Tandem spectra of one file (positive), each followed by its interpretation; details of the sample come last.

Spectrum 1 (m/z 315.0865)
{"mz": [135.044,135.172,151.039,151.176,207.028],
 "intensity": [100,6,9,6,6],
 "label": ["C8H7O2+","","C8H7O3+","","C10H7O5+"]}
Result: C17H15O6+; most likely C17H14O6 as [M+H]+. No structure assigned. Estimated probability 0.90. RT = 12.0 min

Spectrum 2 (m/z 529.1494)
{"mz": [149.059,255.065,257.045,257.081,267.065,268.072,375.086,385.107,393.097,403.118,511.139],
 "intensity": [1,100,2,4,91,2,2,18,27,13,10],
 "label": ["","C15H11O4+","","C15H13O4+","C16H11O4+","","","","C22H17O7+","","C30H23O8+ (loss of H2O)"]}
Result: C30H25O9+; most likely C30H24O9 as [M+H]+. No structure assigned. Estimated probability 0.96. RT = 12.1 min.
Ranked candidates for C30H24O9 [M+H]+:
Mahuannin D, Oc1ccc(C2Oc3c(c(O)cc4c3C3CC(c5ccc(O)cc5)(Oc5cc(O)cc(O)c53)O4)CC2O)cc1: 0.27
Oc1ccc(C2Oc3c(cc(O)c4c3C3CC(c5ccc(O)cc5)(Oc5cc(O)cc(O)c53)O4)CC2O)cc1 (in silico): 0.06
none of these: 0.67

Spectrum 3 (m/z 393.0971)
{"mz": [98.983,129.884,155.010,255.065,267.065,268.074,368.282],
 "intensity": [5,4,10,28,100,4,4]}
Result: Not annotated. RT = 12.1 min

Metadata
Organism: Sorghum bicolor
Instrument: Orbitrap Fusion
Method: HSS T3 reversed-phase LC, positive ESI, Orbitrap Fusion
Material: root
Strain: accession PI56
Study: Sorghum Root Metabolomics
